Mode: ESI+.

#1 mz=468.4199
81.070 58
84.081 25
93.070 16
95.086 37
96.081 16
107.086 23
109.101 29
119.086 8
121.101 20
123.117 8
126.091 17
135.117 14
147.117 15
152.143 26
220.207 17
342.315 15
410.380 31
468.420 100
Likely formula C32H53NO ([M+H]+, ion C32H54NO+). Likely class: Prenol lipids. tR 1337 s.
Peak formulas, by exact mass: 468.420: C32H54NO+ precursor; 410.380: C29H48N+ loss of C3H6O; 342.315: C24H40N+; 220.207: C15H26N+; 152.143: C10H18N+; 147.117: C11H15+; 135.117: C10H15+; 126.091: C7H12NO+; 123.117: C9H15+; 121.101: C9H13+; 119.086: C9H11+; 109.101: C8H13+; 107.086: C8H11+; 96.081: C6H10N+; 95.086: C7H11+; 93.070: C7H9+; 84.081: C5H10N+; 81.070: C6H9+

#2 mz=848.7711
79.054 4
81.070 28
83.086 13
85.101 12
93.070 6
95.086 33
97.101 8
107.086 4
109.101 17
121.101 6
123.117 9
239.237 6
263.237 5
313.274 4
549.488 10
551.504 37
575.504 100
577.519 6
Lipid: TG 50:2 (C53H98O6, [M+NH4]+). Only the total of carbons and double bonds is known. tR 1342 s.
Peak formulas, by exact mass: 577.519: C37H69O4+; 575.504: C37H67O4+; 551.504: C35H67O4+; 549.488: C35H65O4+; 313.274: C19H37O3+; 263.237: C18H31O+; 239.237: C16H31O+; 123.117: C9H15+; 121.101: C9H13+; 109.101: C8H13+; 107.086: C8H11+; 97.101: C7H13+; 95.086: C7H11+; 93.070: C7H9+; 85.101: C6H13+; 83.086: C6H11+; 81.070: C6H9+; 79.054: C6H7+

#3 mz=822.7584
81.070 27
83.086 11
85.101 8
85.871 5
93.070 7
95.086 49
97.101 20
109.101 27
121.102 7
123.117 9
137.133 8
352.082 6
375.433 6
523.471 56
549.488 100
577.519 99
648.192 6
Lipid: TG 48:1 (C51H96O6, [M+NH4]+). Only the total of carbons and double bonds is known. tR 1344 s.
Peak formulas, by exact mass: 577.519: C37H69O4+; 549.488: C35H65O4+; 523.471: C33H63O4+; 137.133: C10H17+; 123.117: C9H15+; 121.102: C9H13+; 109.101: C8H13+; 97.101: C7H13+; 95.086: C7H11+; 93.070: C7H9+; 85.101: C6H13+; 83.086: C6H11+; 81.070: C6H9+

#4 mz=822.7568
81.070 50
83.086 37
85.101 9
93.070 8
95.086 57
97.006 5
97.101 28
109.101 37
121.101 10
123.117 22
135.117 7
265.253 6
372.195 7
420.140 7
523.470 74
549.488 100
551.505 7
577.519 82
triacylglycerol; TG 48:1; C51H96O6; [M+NH4]+. Sum composition; the individual chains are not resolved. tR 1350 s.
Peak formulas, by exact mass: 577.519: C37H69O4+; 551.505: C35H67O4+; 549.488: C35H65O4+; 523.470: C33H63O4+; 265.253: C18H33O+; 135.117: C10H15+; 123.117: C9H15+; 121.101: C9H13+; 109.101: C8H13+; 97.101: C7H13+; 95.086: C7H11+; 93.070: C7H9+; 85.101: C6H13+; 83.086: C6H11+; 81.070: C6H9+

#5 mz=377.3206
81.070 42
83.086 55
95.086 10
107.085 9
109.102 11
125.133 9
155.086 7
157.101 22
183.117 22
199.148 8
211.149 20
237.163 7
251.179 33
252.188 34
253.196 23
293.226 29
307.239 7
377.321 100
The ion is C28H41+. Likely class: Steroids and steroid derivatives. tR 1315 s.
Ranked candidates: CC(C)C(C)C=CC(C)C1CCC2C3=CC=C4C=CCCC4(C)C3=CCC21C as [M+H]+ 0.10; 1alpha-hydroxyvitamin D2, C=C1C(=CC=C2CCCC3(C)C2CCC3C(C)C=CC(C)C(C)C)CC(O)CC1O as [M+H-2H2O]+ 0.03; other 0.87
Peak formulas, by exact mass: 377.321: C28H41+ precursor; 293.226: C22H29+ loss of C6H12; 253.196: C19H25+; 252.188: C19H24+•; 251.179: C19H23+; 237.163: C18H21+; 211.149: C16H19+; 199.148: C15H19+; 183.117: C14H15+; 157.101: C12H13+; 155.086: C12H11+; 125.133: C9H17+; 109.102: C8H13+; 107.085: C8H11+; 95.086: C7H11+; 83.086: C6H11+; 81.070: C6H9+

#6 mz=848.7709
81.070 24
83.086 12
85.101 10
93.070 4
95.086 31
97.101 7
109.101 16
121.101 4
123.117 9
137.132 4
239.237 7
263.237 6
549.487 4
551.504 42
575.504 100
[M+NH4]+ of TG 50:2, C53H98O6 (rule-based lipid annotation). tR 1312 s.
Peak formulas, by exact mass: 575.504: C37H67O4+; 551.504: C35H67O4+; 549.487: C35H65O4+; 263.237: C18H31O+; 239.237: C16H31O+; 137.132: C10H17+; 123.117: C9H15+; 121.101: C9H13+; 109.101: C8H13+; 97.101: C7H13+; 95.086: C7H11+; 93.070: C7H9+; 85.101: C6H13+; 83.086: C6H11+; 81.070: C6H9+

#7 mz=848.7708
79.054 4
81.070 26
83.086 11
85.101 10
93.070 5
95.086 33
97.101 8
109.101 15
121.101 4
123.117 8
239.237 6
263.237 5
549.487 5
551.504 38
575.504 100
[M+NH4]+ of TG 50:2, C53H98O6 (rule-based lipid annotation). Sum composition; the individual chains are not resolved. tR 1319 s.
Peak formulas, by exact mass: 575.504: C37H67O4+; 551.504: C35H67O4+; 549.487: C35H65O4+; 263.237: C18H31O+; 239.237: C16H31O+; 123.117: C9H15+; 121.101: C9H13+; 109.101: C8H13+; 97.101: C7H13+; 95.086: C7H11+; 93.070: C7H9+; 85.101: C6H13+; 83.086: C6H11+; 81.070: C6H9+; 79.054: C6H7+

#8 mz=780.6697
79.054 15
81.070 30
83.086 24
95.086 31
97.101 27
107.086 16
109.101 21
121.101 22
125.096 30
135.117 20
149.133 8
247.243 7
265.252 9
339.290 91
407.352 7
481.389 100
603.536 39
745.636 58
Likely formula C47H86O7 ([M+NH4]+, ion C47H90NO7+). Likely class: Glycerolipids. tR 1319 s.
Peak formulas, by exact mass: 745.636: C47H85O6+ loss of H2O + NH3; 603.536: C39H71O4+; 481.389: C29H53O5+; 407.352: C26H47O3+; 339.290: C21H39O3+; 265.252: C18H33O+; 247.243: C18H31+; 149.133: C11H17+; 135.117: C10H15+; 125.096: C8H13O+; 121.101: C9H13+; 109.101: C8H13+; 107.086: C8H11+; 97.101: C7H13+; 95.086: C7H11+; 83.086: C6H11+; 81.070: C6H9+; 79.054: C6H7+

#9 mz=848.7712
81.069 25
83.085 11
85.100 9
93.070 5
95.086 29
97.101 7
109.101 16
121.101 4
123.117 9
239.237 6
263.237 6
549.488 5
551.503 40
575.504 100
[M+NH4]+ of TG 50:2, C53H98O6 (rule-based lipid annotation). tR 1307 s.
Peak formulas, by exact mass: 575.504: C37H67O4+; 551.503: C35H67O4+; 549.488: C35H65O4+; 263.237: C18H31O+; 239.237: C16H31O+; 123.117: C9H15+; 121.101: C9H13+; 109.101: C8H13+; 97.101: C7H13+; 95.086: C7H11+; 93.070: C7H9+; 85.100: C6H13+; 83.085: C6H11+; 81.069: C6H9+

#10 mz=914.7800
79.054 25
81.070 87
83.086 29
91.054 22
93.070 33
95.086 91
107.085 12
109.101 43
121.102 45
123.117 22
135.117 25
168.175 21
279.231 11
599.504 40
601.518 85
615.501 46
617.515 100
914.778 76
The ion is C57H104NO7+. tR 1328 s.
Peak formulas, by exact mass: 914.778: C57H104NO7+ precursor; 617.515: C39H69O5+; 615.501: C39H67O5+; 601.518: C39H69O4+; 599.504: C39H67O4+; 168.175: C11H22N+; 135.117: C10H15+; 123.117: C9H15+; 121.102: C9H13+; 109.101: C8H13+; 107.085: C8H11+; 95.086: C7H11+; 93.070: C7H9+; 91.054: C7H7+; 83.086: C6H11+; 81.070: C6H9+; 79.054: C6H7+

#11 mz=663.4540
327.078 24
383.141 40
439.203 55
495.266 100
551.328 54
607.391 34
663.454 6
Putatively Tris(2,4-di-tert-butylphenyl)phosphate (C42H63O4P, [M+H]+): CC(C)(C)c1ccc(OP(=O)(Oc2ccc(C(C)(C)C)cc2C(C)(C)C)Oc2ccc(C(C)(C)C)cc2C(C)(C)C)c(C(C)(C)C)c1. (Organic phosphoric acids and derivatives). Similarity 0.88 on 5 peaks. tR 1326 s.
Peak formulas, by exact mass: 663.454: C42H64O4P+ precursor; 607.391: C38H56O4P+ loss of C4H8; 551.328: C34H48O4P+; 495.266: C30H40O4P+; 439.203: C26H32O4P+; 383.141: C22H24O4P+

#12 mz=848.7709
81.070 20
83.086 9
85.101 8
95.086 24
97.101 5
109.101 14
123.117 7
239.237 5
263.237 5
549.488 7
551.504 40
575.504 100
Level 3: TG 50:2 | C53H98O6 | [M+NH4]+. Only the total of carbons and double bonds is known. tR 1330 s.
Peak formulas, by exact mass: 575.504: C37H67O4+; 551.504: C35H67O4+; 549.488: C35H65O4+; 263.237: C18H31O+; 239.237: C16H31O+; 123.117: C9H15+; 109.101: C8H13+; 97.101: C7H13+; 95.086: C7H11+; 85.101: C6H13+; 83.086: C6H11+; 81.070: C6H9+

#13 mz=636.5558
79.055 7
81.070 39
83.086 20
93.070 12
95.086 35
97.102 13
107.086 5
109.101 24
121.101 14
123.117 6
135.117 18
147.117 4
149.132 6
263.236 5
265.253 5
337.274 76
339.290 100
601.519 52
DG 18:1_18:2, C39H70O5, [M+NH4]+; diacylglycerol by its class-specific fragments. Chain lengths come from the fragments; sn-positions and double-bond positions are open. tR 1344 s.
Peak formulas, by exact mass: 601.519: C39H69O4+ loss of H2O + NH3; 339.290: C21H39O3+; 337.274: C21H37O3+; 265.253: C18H33O+; 149.132: C11H17+; 147.117: C11H15+; 135.117: C10H15+; 123.117: C9H15+; 121.101: C9H13+; 109.101: C8H13+; 107.086: C8H11+; 97.102: C7H13+; 95.086: C7H11+; 93.070: C7H9+; 83.086: C6H11+; 81.070: C6H9+; 79.055: C6H7+

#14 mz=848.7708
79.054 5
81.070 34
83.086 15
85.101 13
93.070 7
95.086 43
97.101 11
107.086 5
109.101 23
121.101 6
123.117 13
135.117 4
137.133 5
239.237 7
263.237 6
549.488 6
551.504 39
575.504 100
Lipid: TG 50:2 (C53H98O6, [M+NH4]+). Sum composition; the individual chains are not resolved. tR 1324 s.
Peak formulas, by exact mass: 575.504: C37H67O4+; 551.504: C35H67O4+; 549.488: C35H65O4+; 263.237: C18H31O+; 239.237: C16H31O+; 137.133: C10H17+; 135.117: C10H15+; 123.117: C9H15+; 121.101: C9H13+; 109.101: C8H13+; 107.086: C8H11+; 97.101: C7H13+; 95.086: C7H11+; 93.070: C7H9+; 85.101: C6H13+; 83.086: C6H11+; 81.070: C6H9+; 79.054: C6H7+

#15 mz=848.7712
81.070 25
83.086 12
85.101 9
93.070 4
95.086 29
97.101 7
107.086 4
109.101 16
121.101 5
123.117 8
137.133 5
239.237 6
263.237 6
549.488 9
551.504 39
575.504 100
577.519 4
[M+NH4]+ of TG 50:2, C53H98O6 (rule-based lipid annotation). Only the total of carbons and double bonds is known. tR 1336 s.
Peak formulas, by exact mass: 577.519: C37H69O4+; 575.504: C37H67O4+; 551.504: C35H67O4+; 549.488: C35H65O4+; 263.237: C18H31O+; 239.237: C16H31O+; 137.133: C10H17+; 123.117: C9H15+; 121.101: C9H13+; 109.101: C8H13+; 107.086: C8H11+; 97.101: C7H13+; 95.086: C7H11+; 93.070: C7H9+; 85.101: C6H13+; 83.086: C6H11+; 81.070: C6H9+

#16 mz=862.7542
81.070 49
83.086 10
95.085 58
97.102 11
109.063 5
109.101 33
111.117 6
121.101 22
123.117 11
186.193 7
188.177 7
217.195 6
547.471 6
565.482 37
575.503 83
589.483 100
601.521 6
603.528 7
Formula only (level 4): C53H96O7, [M+NH4]+. tR 1349 s.
Peak formulas, by exact mass: 601.521: C39H69O4+; 589.483: C37H65O5+; 575.503: C37H67O4+; 565.482: C35H65O5+; 547.471: C35H63O4+; 217.195: C16H25+; 123.117: C9H15+; 121.101: C9H13+; 111.117: C8H15+; 109.101: C8H13+; 97.102: C7H13+; 95.085: C7H11+; 83.086: C6H11+; 81.070: C6H9+

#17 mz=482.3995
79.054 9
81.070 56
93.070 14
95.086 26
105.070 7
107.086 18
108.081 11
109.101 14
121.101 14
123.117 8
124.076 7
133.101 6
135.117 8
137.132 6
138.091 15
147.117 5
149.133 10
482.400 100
Likely formula C32H51NO2 ([M+H]+, ion C32H52NO2+). tR 1345 s.
Peak formulas, by exact mass: 482.400: C32H52NO2+ precursor; 149.133: C11H17+; 147.117: C11H15+; 138.091: C8H12NO+; 137.132: C10H17+; 135.117: C10H15+; 133.101: C10H13+; 124.076: C7H10NO+; 123.117: C9H15+; 121.101: C9H13+; 109.101: C8H13+; 108.081: C7H10N+; 107.086: C8H11+; 105.070: C8H9+; 95.086: C7H11+; 93.070: C7H9+; 81.070: C6H9+; 79.054: C6H7+

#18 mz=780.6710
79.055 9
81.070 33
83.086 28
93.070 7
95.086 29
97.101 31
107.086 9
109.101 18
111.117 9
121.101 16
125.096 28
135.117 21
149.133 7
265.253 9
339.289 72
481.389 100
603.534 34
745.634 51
Likely formula C47H86O7 ([M+NH4]+, ion C47H90NO7+). Likely class: Glycerolipids. tR 1322 s.
Peak formulas, by exact mass: 745.634: C47H85O6+ loss of H2O + NH3; 603.534: C39H71O4+; 481.389: C29H53O5+; 339.289: C21H39O3+; 265.253: C18H33O+; 149.133: C11H17+; 135.117: C10H15+; 125.096: C8H13O+; 121.101: C9H13+; 111.117: C8H15+; 109.101: C8H13+; 107.086: C8H11+; 97.101: C7H13+; 95.086: C7H11+; 93.070: C7H9+; 83.086: C6H11+; 81.070: C6H9+; 79.055: C6H7+

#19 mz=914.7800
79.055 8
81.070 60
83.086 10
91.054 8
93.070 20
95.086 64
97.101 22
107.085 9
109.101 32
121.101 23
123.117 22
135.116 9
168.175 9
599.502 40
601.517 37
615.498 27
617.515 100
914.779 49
The ion is C57H104NO7+. tR 1313 s.
Peak formulas, by exact mass: 914.779: C57H104NO7+ precursor; 617.515: C39H69O5+; 615.498: C39H67O5+; 601.517: C39H69O4+; 599.502: C39H67O4+; 168.175: C11H22N+; 135.116: C10H15+; 123.117: C9H15+; 121.101: C9H13+; 109.101: C8H13+; 107.085: C8H11+; 97.101: C7H13+; 95.086: C7H11+; 93.070: C7H9+; 91.054: C7H7+; 83.086: C6H11+; 81.070: C6H9+; 79.055: C6H7+

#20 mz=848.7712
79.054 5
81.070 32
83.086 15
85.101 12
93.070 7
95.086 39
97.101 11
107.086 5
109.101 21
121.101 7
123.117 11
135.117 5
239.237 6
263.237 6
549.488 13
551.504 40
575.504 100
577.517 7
Level 3: TG 50:2 | C53H98O6 | [M+NH4]+. Only the total of carbons and double bonds is known. tR 1348 s.
Peak formulas, by exact mass: 577.517: C37H69O4+; 575.504: C37H67O4+; 551.504: C35H67O4+; 549.488: C35H65O4+; 263.237: C18H31O+; 239.237: C16H31O+; 135.117: C10H15+; 123.117: C9H15+; 121.101: C9H13+; 109.101: C8H13+; 107.086: C8H11+; 97.101: C7H13+; 95.086: C7H11+; 93.070: C7H9+; 85.101: C6H13+; 83.086: C6H11+; 81.070: C6H9+; 79.054: C6H7+

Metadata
Sample origin: Fusarium culmorum
Mass spectrometer: Q-Exactive
Study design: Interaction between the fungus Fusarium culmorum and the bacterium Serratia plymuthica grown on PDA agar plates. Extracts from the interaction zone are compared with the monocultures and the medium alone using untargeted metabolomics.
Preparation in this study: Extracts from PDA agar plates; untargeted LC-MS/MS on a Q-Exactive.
Treatment: monoculture
Medium: PDA agar
Title: Fusarium - Serratia Interaction
